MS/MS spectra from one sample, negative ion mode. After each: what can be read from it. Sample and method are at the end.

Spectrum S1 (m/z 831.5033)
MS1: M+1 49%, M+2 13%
{"mz_values": [831.5033,241.0117,553.2797,391.2250,277.2178,255.2329,223.0004,413.2098,575.2606,152.9953], "intensity_values": [999,61,51,49,32,27,13,11,7,6], "label": ["C43H76O13P- (precursor)","C6H10O8P-","C25H46O11P-","C19H36O6P-","C18H29O2-","C16H31O2-","C6H8O7P-","C21H34O6P-","","C3H6O5P-"]}
What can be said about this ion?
Fragments are those of a phosphatidylinositol. Mass fits PI 16:0_18:3, C43H77O13P, as [M-H]-. Retention 10.3 min. Energy setting: 21.5.

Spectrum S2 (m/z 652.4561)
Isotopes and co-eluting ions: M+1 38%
{"mz_values": [592.4348,367.3576], "intensity_values": [999,267], "label": ["C31H63NO7P-","C24H47O2-"]}
Identity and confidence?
LPC 24:0, C32H66NO7P, [M+HCOO]-; lysophosphatidylcholine by its class-specific fragments. Retention 10.4 min. Energy setting: 21.5.

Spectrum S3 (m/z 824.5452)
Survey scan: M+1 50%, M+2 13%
{"mz_values": [764.5237,279.2329,277.2173,84.9497,502.2938,504.3094], "intensity_values": [999,637,621,55,45,45], "label": ["C43H75NO8P-","C18H31O2-","C18H29O2-","","C25H45NO7P-","C25H47NO7P-"]}
Best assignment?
PC 18:2_18:3, C44H78NO8P, [M+HCOO]-; phosphatidylcholine by its class-specific fragments. Retention 10.4 min. Energy setting: 21.5.

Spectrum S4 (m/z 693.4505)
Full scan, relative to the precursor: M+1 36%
{"mz_values": [693.4487,413.2100,415.2252,277.2170,279.2333,152.9948,433.2347,71.0258,71.0300,431.2211], "intensity_values": [999,978,936,854,807,554,348,311,251,239], "label": ["C39H66O8P- (precursor)","C21H34O6P-","C21H36O6P-","C18H29O2-","C18H31O2-","","C21H38O7P-","","","C21H36O7P-"]}
Annotation?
Head-group and chain ions give phosphatidic acid: PA 18:2_18:3, C39H67O8P, [M-H]-. Chain lengths come from the fragments; sn-positions and double-bond positions are open. Retention 10.5 min. Energy setting: 21.5.

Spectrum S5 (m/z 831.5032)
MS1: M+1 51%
{"mz_values": [831.5034,241.0115,391.2255,553.2786,277.2174,255.2326,223.0006,413.2102,575.2622,297.0383], "intensity_values": [999,54,49,48,30,29,9,9,8,7], "label": ["C43H76O13P- (precursor)","C6H10O8P-","C19H36O6P-","C25H46O11P-","C18H29O2-","C16H31O2-","C6H8O7P-","C21H34O6P-","C27H44O11P-","C9H14O9P-"]}
Which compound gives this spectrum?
phosphatidylinositol; PI 16:0_18:3; C43H77O13P; [M-H]-. Retention 10.5 min. Energy setting: 21.5.

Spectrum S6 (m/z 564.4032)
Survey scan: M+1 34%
{"mz_values": [564.4037,367.3583,71.0300,196.0376,367.3154,71.0334,361.6615,392.9937,82.1012,216.7773], "intensity_values": [999,647,123,74,46,36,31,29,28,25], "label": ["C29H59NO7P- (precursor)","C24H47O2-","","C5H11NO5P-","","","","","",""]}
Which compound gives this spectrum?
LPE 24:0, C29H60NO7P, [M-H]-; lysophosphatidylethanolamine by its class-specific fragments. The spectrum gives chain length, not branching or attachment site. Retention 10.5 min. Energy setting: 21.5.

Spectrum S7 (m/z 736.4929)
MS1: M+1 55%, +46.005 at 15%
{"mz_values": [279.2330,277.2173,736.4926,474.2624], "intensity_values": [999,455,386,61], "label": ["C18H31O2-","C18H29O2-","C41H71NO8P- (precursor)","C23H41NO7P-"]}
Best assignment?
[M-H]- of PE 18:2_18:3, C41H72NO8P (rule-based lipid annotation). Retention 10.7 min. Energy setting: 21.5.

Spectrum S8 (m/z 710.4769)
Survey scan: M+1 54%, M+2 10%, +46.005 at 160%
{"mz_values": [275.2021,710.4765,277.2171,255.2330,253.2172,219.0100,279.2328,452.2785,251.2015,450.2590], "intensity_values": [999,538,460,376,149,107,73,65,65,54], "label": ["C18H27O2-","C39H69NO8P- (precursor)","C18H29O2-","C16H31O2-","C16H29O2-","","C18H31O2-","C21H43NO7P-","C16H27O2-",""]}
Which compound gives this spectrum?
Ion C39H69NO8P-, likely [M-H]- of C39H70NO8P; structure open. Likely class: Glycerophospholipids. Confidence 0.98. Retention 10.7 min. Energy setting: 21.5.

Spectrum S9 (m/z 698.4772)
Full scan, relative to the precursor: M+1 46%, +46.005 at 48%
{"mz_values": [277.2172,698.4763,241.2173,71.0261,71.0300,438.2611,170.0371], "intensity_values": [999,401,273,105,62,53,32], "label": ["C18H29O2-","C38H69NO8P- (precursor)","C15H29O2-","","","",""]}
What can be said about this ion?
Best ion formula, uncertain: C38H69NO8P-. Retention 10.7 min. Energy setting: 21.5.

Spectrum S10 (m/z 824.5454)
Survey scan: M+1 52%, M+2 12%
{"mz_values": [764.5237,277.2173,279.2330,84.9497,504.3100,502.2930], "intensity_values": [999,646,593,54,47,42], "label": ["C43H75NO8P-","C18H29O2-","C18H31O2-","","C25H47NO7P-","C25H45NO7P-"]}
What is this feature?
Lipid: PC 18:2_18:3 (C44H78NO8P, [M+HCOO]-). Retention 10.7 min. Energy setting: 21.5.

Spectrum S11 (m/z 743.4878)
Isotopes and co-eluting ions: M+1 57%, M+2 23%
{"mz_values": [743.4867,255.2328,70.0264,277.2173,70.0223,413.2127,152.9951,279.2336,447.4907,566.6683], "intensity_values": [999,517,215,210,46,43,43,39,35,31], "label": ["C40H72O10P- (precursor)","C16H31O2-","","C18H29O2-","","","C3H6O5P-","C18H31O2-","",""]}
Identity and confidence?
phosphatidylglycerol (or its isomer BMP); PG 16:0_18:3; C40H73O10P; [M-H]-. Double-bond positions are not determined. Retention 10.7 min. Energy setting: 21.5.

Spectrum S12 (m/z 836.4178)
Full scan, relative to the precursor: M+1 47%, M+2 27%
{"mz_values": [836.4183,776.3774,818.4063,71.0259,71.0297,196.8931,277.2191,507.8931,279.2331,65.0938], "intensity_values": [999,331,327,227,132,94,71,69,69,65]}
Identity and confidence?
No confident match or formula. Retention 10.8 min. Energy setting: 21.5.

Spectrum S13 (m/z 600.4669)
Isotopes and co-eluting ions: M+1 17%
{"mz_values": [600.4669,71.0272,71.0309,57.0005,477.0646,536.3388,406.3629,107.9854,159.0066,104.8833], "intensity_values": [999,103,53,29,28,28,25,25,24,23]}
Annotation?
Unassigned. Retention 10.8 min. Energy setting: 21.5.

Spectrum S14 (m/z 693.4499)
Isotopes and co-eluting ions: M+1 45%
{"mz_values": [693.4525,415.2254,279.2330,277.2173,413.2101,152.9948,78.9575,433.2366,431.2198,241.2176], "intensity_values": [999,815,784,711,648,518,317,275,243,94], "label": ["C39H66O8P- (precursor)","C21H36O6P-","C18H31O2-","C18H29O2-","C21H34O6P-","C3H6O5P-","","C21H38O7P-","C21H36O7P-","C15H29O2-"]}
What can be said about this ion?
Lipid: PA 18:2_18:3 (C39H67O8P, [M-H]-). Retention 10.8 min. Energy setting: 21.5.

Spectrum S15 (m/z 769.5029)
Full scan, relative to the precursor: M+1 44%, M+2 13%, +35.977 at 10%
{"mz_values": [279.2331,769.5040,415.2285,152.9946,560.9398,166.8649,481.2611,356.7501,722.2744,528.4040], "intensity_values": [999,999,51,47,44,38,38,37,36,36], "label": ["C18H31O2-","C42H74O10P- (precursor)","C28H31O3-","","","","","","",""]}
Identity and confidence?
Level 3: PG 18:2_18:2 | C42H75O10P | [M-H]-. Double-bond positions are not determined. Retention 10.8 min. Energy setting: 21.5.

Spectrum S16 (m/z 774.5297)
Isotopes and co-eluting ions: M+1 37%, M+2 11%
{"mz_values": [714.5089,279.2329,227.2016,468.2268,650.6345,387.2458,206.1841], "intensity_values": [999,816,237,36,34,34,31], "label": ["C39H73NO8P-","C18H31O2-","C14H27O2-","","","",""]}
Which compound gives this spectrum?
Fragments are those of a phosphatidylcholine. Mass fits PC 14:0_18:2, C40H76NO8P, as [M+HCOO]-. Retention 10.8 min. Energy setting: 21.5.

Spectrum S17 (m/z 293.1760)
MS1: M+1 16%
{"mz_values": [236.1053,221.1548,293.1767,71.0252,71.0293,220.1458,71.0122,260.8764,260.8210], "intensity_values": [999,565,519,344,237,149,133,99,91], "label": ["C13H16O4-•","C14H21O2-","C17H25O4- (precursor)","","","C14H20O2-•","","",""]}
What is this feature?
Ion C17H25O4-, likely [M-H]- of C17H26O4; structure open. Confidence 0.97. Retention 10.8 min. Energy setting: 21.5.
Structure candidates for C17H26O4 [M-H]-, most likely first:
CC(C)(C)C1=CC(O)(CCC(=O)O)C=C(C(C)(C)C)C1=O (0.36)
CCOC(=O)C1=CC(O)(C(C)(C)C)C(=O)C(C(C)(C)C)=C1 (0.04)
(3,5-ditert-butyl-4-hydroxyphenyl) 3-hydroxypropanoate, CC(C)(C)c1cc(OC(=O)CCO)cc(C(C)(C)C)c1O (0.04)
not listed (0.56)

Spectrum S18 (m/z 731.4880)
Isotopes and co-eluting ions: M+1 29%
{"mz_values": [731.4860,279.2335,241.2166,152.9940,327.3235,290.9199,89.8939], "intensity_values": [999,434,238,68,44,43,37], "label": ["C39H72O10P- (precursor)","C18H31O2-","C15H29O2-","","","",""]}
Annotation?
The ion is C39H72O10P-. Likely class: Glycerophospholipids. Confidence 0.97. Retention 10.9 min. Energy setting: 21.5.

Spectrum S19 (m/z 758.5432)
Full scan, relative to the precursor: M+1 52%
{"mz_values": [712.5378,532.4739,89.0229,119.0338,179.0548,671.4562,59.0123,101.0230,113.0231,550.4828], "intensity_values": [999,235,166,131,96,78,77,73,66,66], "label": ["C40H74NO9-","C34H62NO3-","","","","","","","","C34H64NO4-"]}
Annotation?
The ion is C41H76NO11-. Likely class: Sphingolipids. Confidence 1.00. Retention 10.9 min. Energy setting: 21.5.

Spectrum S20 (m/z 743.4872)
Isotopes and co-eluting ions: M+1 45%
{"mz_values": [743.4871,277.2173,255.2329,152.9946,391.2265,483.2735,465.2618], "intensity_values": [999,553,279,64,29,24,23], "label": ["C40H72O10P- (precursor)","C18H29O2-","C16H31O2-","","","C22H44O9P-","C22H42O8P-"]}
Identity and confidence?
Level 3: PG 16:0_18:3 | C40H73O10P | [M-H]-. Retention 10.9 min. Energy setting: 21.5.

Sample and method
Source: Solanum lycopersicum
Mass spectrometer: Thermo Q Exactive Plus Orbitrap
Preparation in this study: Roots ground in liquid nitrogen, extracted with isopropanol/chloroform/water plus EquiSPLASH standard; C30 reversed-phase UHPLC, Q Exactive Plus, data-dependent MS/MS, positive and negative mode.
Strain: Moneymaker
Extract: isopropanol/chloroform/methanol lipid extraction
Treatment: control (no waterlogging)
Method: C30 reversed phase, negative mode
Material: roots
Study: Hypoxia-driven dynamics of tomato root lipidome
